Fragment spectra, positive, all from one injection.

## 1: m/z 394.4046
394.405=100 "precursor"
254.249=1 "C16H32NO+"
240.231=1 "C15H30NO+"
226.215=1
212.200=2 "C13H26NO+"
198.185=2 "C12H24NO+"
184.172=1
156.138=2 "C9H18NO+"
142.123=1 "C8H16NO+"
130.160=12 "C8H20N+"
Identity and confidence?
Likely formula C26H51NO ([M+H]+, ion C26H52NO+). Class: Fatty Acyls. Observed at 685 s.
Structure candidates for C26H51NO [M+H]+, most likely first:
  N-octyloctadec-9-enamide, CCCCCCCCC=CCCCCCCCC(=O)NCCCCCCCC 0.47
  N,N-dibutyloctadec-9-enamide, CCCCCCCCC=CCCCCCCCC(=O)N(CCCC)CCCC 0.14
  other 0.39

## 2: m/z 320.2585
304.232=16
303.233=100 "C20H31O2+ loss of NH3"
285.219=13
258.229=13
257.227=25 "C19H29+ loss of CH5NO2"
201.161=9
149.133=30 "C11H17+"
147.115=9
131.088=9
123.117=27 "C9H15+"
What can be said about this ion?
Composition C20H34NO2+; not identified further. Observed at 459 s.
Structure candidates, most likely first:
  CC12CCC(N)CC1CCC1C2CCC2(C)C(C(=O)O)CCC12 as [M+H]+ 0.09
  (5xi,9xi,13alpha)-Pimara-7,15-dien-18-oic acid, C=CC1(C)CCC2C(=CCC3C(C)(C(=O)O)CCCC23C)C1 as [M+NH4]+ 0.06
  other 0.85

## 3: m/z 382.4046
382.405=100 "precursor"
327.340=10
326.343=19 "C21H44NO+ loss of C4H8"
270.277=12 "C17H36NO+"
130.159=13 "C8H20N+"
109.067=15
What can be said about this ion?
Composition C25H52NO+; not identified further. Observed at 702 s.
Structure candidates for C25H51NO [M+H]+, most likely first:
  N,N-bis(2-methylpropyl)heptadecanamide, CCCCCCCCCCCCCCCCC(=O)N(CC(C)C)CC(C)C 0.14
  N,N-dibutylheptadecanamide, CCCCCCCCCCCCCCCCC(=O)N(CCCC)CCCC 0.09
  other 0.77

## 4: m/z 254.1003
254.099=30 "precursor"
194.080=6 "C8H13NNaO3+ loss of C2H4O2"
186.110=7
173.102=5
172.097=100 "C8H14NO3+ loss of C2H3NaO2"
What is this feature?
Likely formula C10H17NO5 ([M+Na]+, ion C10H17NNaO5+). Class: Carboxylic acids and derivatives. Observed at 675 s.
Structure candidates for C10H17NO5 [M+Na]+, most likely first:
  2-[acetyl(2-acetyloxyethyl)amino]ethyl acetate, CC(=O)OCCN(CCOC(C)=O)C(C)=O 0.42
  (2-acetamido-3-acetyloxybutyl) acetate, CC(=O)NC(COC(C)=O)C(C)OC(C)=O 0.04
  CC(=O)OCC(COC(C)=O)N(C)C(C)=O (in silico) 0.03
  other 0.51

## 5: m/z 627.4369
627.436=10 "precursor"
345.235=8
344.228=8
343.224=38 "C20H32NaO3+"
328.231=6
327.229=35 "C20H32NaO2+"
326.216=24
325.214=100 "C20H30NaO2+"
323.255=5 "C18H36NaO3+"
323.219=3
What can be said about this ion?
Composition C40H60NaO4+; not identified further. Observed at 455 s.

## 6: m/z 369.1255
369.126=100 "precursor"
280.078=4
279.077=12 "C14H16O4P+ loss of C7H6"
261.067=16 "C14H14O3P+"
256.125=6 "C20H16+•"
243.056=16
196.089=6 "C14H12O+•"
181.101=6 "C14H13+"
166.077=30 "C13H10+•"
165.070=22 "C13H9+"
Identity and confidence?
Composition C21H22O4P+; not identified further. Class: Organic phosphoric acids and derivatives. Observed at 417 s.

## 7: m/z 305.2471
305.247=93 "precursor"
303.233=17
260.242=40
259.242=100 "C19H31+ loss of CH2O2"
257.228=21 "C19H29+ loss of CH4O2"
203.180=27 "C15H23+"
201.164=12 "C15H21+"
177.160=12
149.133=17 "C11H17+"
135.118=17 "C10H15+"
Which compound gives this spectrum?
Likely formula C20H32O2 ([M+H]+, ion C20H33O2+). Observed at 447 s.
Structure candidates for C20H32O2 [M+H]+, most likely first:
  8(14)-Abietenic acid, CC(C)C1C=C2CCC3C(C)(C(=O)O)CCCC3(C)C2CC1 0.15
  Dihydroisopimaric acid, CCC1(C)CCC2C(=CCC3C(C)(C(=O)O)CCCC23C)C1 0.10
  CC12CCC3C(CCC4C(C)(C(=O)O)CCCC34C)(CC1)C2 0.04
  other 0.71

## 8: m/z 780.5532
780.554=41 "precursor"
778.612=7
778.495=9
609.312=5
413.266=18 "C19H42O7P+"
394.300=6
393.296=23
185.075=17
184.074=100 "C5H15NO4P+"
124.999=5 "C2H6O4P+"
Annotation?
[M+H]+ of PC 36:5, C44H78NO8P (rule-based lipid annotation). Observed at 623 s.

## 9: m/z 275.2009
275.201=52 "precursor"
257.189=16 "C18H25O+ loss of H2O"
192.146=13
191.143=100 "C13H19O+ loss of C5H8O"
181.122=13 "C11H17O2+ loss of C7H10"
176.119=8
171.116=11 "C13H15+"
147.116=9 "C11H15+"
135.080=13 "C9H11O+"
111.080=8 "C7H11O+"
What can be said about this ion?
Composition C18H27O2+; not identified further. Observed at 344 s.

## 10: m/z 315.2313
315.232=100 "precursor"
255.213=8
197.133=12 "C15H17+"
173.133=10 "C13H17+"
160.122=9
159.117=31 "C12H15+"
143.086=8 "C11H11+"
133.100=25 "C10H13+"
129.071=10 "C10H9+"
117.070=12 "C9H9+"
Annotation?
Likely formula C21H30O2 ([M+H]+, ion C21H31O2+). Class: Prenol lipids. Observed at 503 s.
Structure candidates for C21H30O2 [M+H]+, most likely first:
  Methyl dehydroabietate, COC(=O)C1(C)CCCC2(C)c3ccc(C(C)C)cc3CCC12 0.45
  other 0.55

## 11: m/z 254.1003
254.101=37 "precursor"
194.080=11 "C8H13NNaO3+ loss of C2H4O2"
173.101=14
172.097=100 "C8H14NO3+ loss of C2H3NaO2"
What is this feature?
Likely formula C10H17NO5 ([M+Na]+, ion C10H17NNaO5+). Class: Carboxylic acids and derivatives. Observed at 674 s.
Structure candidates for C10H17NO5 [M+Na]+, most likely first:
  2-[acetyl(2-acetyloxyethyl)amino]ethyl acetate, CC(=O)OCCN(CCOC(C)=O)C(C)=O 0.42
  (2-acetamido-3-acetyloxybutyl) acetate, CC(=O)NC(COC(C)=O)C(C)OC(C)=O 0.04
  CC(=O)OCC(COC(C)=O)N(C)C(C)=O (in silico) 0.03
  other 0.51

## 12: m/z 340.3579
340.358=100 "precursor"
285.299=5
284.296=15 "C18H38NO+ loss of C4H8"
229.238=1
228.231=10 "C14H30NO+"
210.222=1 "C14H28N+"
209.210=1
158.152=1
131.163=1
130.160=10 "C8H20N+"
What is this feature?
Likely formula C22H45NO ([M+H]+, ion C22H46NO+). Class: Fatty Acyls. Observed at 631 s.
Structure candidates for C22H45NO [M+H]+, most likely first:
  N,N-dibutyltetradecanamide, CCCCCCCCCCCCCC(=O)N(CCCC)CCCC 0.30
  other 0.70

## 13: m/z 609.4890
609.486=4 "precursor"
306.251=26
305.249=100 "C20H33O2+"
287.237=14 "C20H31O+"
260.245=16
259.243=92 "C19H31+"
203.179=4 "C15H23+"
177.164=9 "C13H21+"
149.133=6 "C11H17+"
135.117=7 "C10H15+"
What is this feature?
Composition C40H65O4+; not identified further. Observed at 484 s.

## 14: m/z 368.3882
368.389=100 "precursor"
314.341=3 "C20H44NO+ loss of C4H6"
313.329=5
312.327=21 "C20H42NO+ loss of C4H8"
284.291=5
256.263=10 "C16H34NO+"
132.170=3
131.164=5
130.159=13 "C8H20N+"
Best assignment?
Likely formula C24H49NO ([M+H]+, ion C24H50NO+). Class: Fatty Acyls. Observed at 681 s.
Structure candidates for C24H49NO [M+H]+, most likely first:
  N,N-dibutylhexadecanamide, CCCCCCCCCCCCCCCC(=O)N(CCCC)CCCC 0.29
  CCCCCCCCCCCCCCCC(=O)N(CC(C)C)CC(C)C (in silico) 0.10
  other 0.61

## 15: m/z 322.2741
306.249=14
305.247=94 "C20H33O2+ loss of NH3"
287.235=14 "C20H31O+ loss of H2O + NH3"
260.246=19
259.241=100 "C19H31+ loss of CH5NO2"
203.178=13 "C15H23+"
177.164=16 "C13H21+"
149.133=20 "C11H17+"
135.116=14 "C10H15+"
109.100=12
Best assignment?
Composition C20H36NO2+; not identified further. Observed at 471 s.

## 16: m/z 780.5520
780.553=51 "precursor"
737.512=4 "C42H74O8P+ loss of C2H5N"
497.303=4 "C27H46O6P+"
442.306=5
441.300=12
413.269=6
393.293=15
229.166=4
185.078=14
184.074=100 "C5H15NO4P+"
What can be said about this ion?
Level 3: PC 36:5 | C44H78NO8P | [M+H]+. Observed at 626 s.

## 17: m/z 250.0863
250.087=14 "precursor"
233.079=15
232.076=100 "C16H10NO+ loss of H2O"
204.081=34 "C15H10N+ loss of CH2O2"
203.073=24 "C15H9N+•"
177.069=20 "C14H9+ loss of C2H3NO2"
176.063=17 "C14H8+•"
139.039=10
121.029=14
105.034=9 "C7H5O+"
What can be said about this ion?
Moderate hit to 2-Cyano-3,3-diphenylacrylic acid, N#CC(C(=O)O)=C(c1ccccc1)c1ccccc1; C16H11NO2 as [M+H]+. The formula is firmer than the structure. Observed at 484 s.

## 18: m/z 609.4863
609.490=5 "precursor"
307.225=7 "C19H31O3+"
306.251=27
305.248=100 "C20H33O2+"
287.237=6 "C20H31O+"
260.245=7
259.242=45 "C19H31+"
203.180=5 "C15H23+"
177.163=4 "C13H21+"
163.152=4
Which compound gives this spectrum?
Composition C40H65O4+; not identified further. Observed at 449 s.

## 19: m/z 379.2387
251.090=13
250.088=100 "C16H12NO2+ from *OC(=O)C(C#N)=C(c1ccccc1)c1ccccc1"
233.079=12
232.076=64
205.083=4
204.081=20 "C15H10N+ from *C(C#N)=C(c1ccccc1)c1ccccc1"
105.034=5 "C7H5O+"
Which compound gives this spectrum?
Octocrylene, CCCCC(CC)COC(=O)C(C#N)=C(c1ccccc1)c1ccccc1; C24H27NO2, [M+NH4]+. No standard was run. Class: Benzene and substituted derivatives. Observed at 487 s.
Structure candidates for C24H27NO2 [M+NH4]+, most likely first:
  Octocrylene, CCCCC(CC)COC(=O)C(C#N)=C(c1ccccc1)c1ccccc1 0.93
  other 0.07

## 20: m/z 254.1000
254.100=17 "precursor"
194.079=9 "C8H13NNaO3+ loss of C2H4O2"
186.111=5
173.101=16
172.097=100 "C8H14NO3+ loss of C2H3NaO2"
Which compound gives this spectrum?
Likely formula C10H17NO5 ([M+Na]+, ion C10H17NNaO5+). Class: Carboxylic acids and derivatives. Observed at 739 s.
Structure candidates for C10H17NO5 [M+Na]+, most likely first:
  2-[acetyl(2-acetyloxyethyl)amino]ethyl acetate, CC(=O)OCCN(CCOC(C)=O)C(C)=O 0.42
  (2-acetamido-3-acetyloxybutyl) acetate, CC(=O)NC(COC(C)=O)C(C)OC(C)=O 0.04
  CC(=O)OCC(COC(C)=O)N(C)C(C)=O (in silico) 0.03
  other 0.51

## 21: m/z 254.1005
254.099=41 "precursor"
194.079=11 "C8H13NNaO3+ loss of C2H4O2"
186.112=5 "C9H16NO3+ loss of CHNaO2"
173.101=9
172.128=7
172.097=100 "C8H14NO3+ loss of C2H3NaO2"
Annotation?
Likely formula C10H17NO5 ([M+Na]+, ion C10H17NNaO5+). Class: Carboxylic acids and derivatives. Observed at 706 s.
Structure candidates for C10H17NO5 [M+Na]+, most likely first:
  2-[acetyl(2-acetyloxyethyl)amino]ethyl acetate, CC(=O)OCCN(CCOC(C)=O)C(C)=O 0.42
  (2-acetamido-3-acetyloxybutyl) acetate, CC(=O)NC(COC(C)=O)C(C)OC(C)=O 0.04
  CC(=O)OCC(COC(C)=O)N(C)C(C)=O (in silico) 0.03
  other 0.51

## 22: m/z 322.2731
306.253=28
305.247=93 "C20H33O2+ loss of NH3"
287.236=17 "C20H31O+ loss of H2O + NH3"
260.245=25
259.243=100 "C19H31+ loss of CH5NO2"
203.179=11 "C15H23+"
177.164=19 "C13H21+"
175.149=12 "C13H19+"
149.132=20 "C11H17+"
135.117=22 "C10H15+"
What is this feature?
Likely formula C20H32O2 ([M+NH4]+, ion C20H36NO2+). Observed at 470 s.

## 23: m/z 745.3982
402.204=7
386.200=10
385.198=70
384.838=4
384.196=100
272.069=13
251.089=3
250.086=6 "C16H12NO2+"
What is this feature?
Composition C48H54N2NaO4+; not identified further. Class: Benzene and substituted derivatives. Observed at 486 s.

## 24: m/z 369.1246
369.124=100 "precursor"
279.080=9
261.067=13 "C14H14O3P+"
245.112=9
243.057=10
241.100=6
205.084=11
181.101=6 "C14H13+"
166.077=25 "C13H10+•"
165.071=12 "C13H9+"
What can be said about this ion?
Composition C21H22O4P+; not identified further. Class: Organic phosphoric acids and derivatives. Observed at 414 s.

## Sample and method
Sample origin: Cyanobacteria
MS platform: maXis
Title: Cyanobacteria Plate 32 33 34
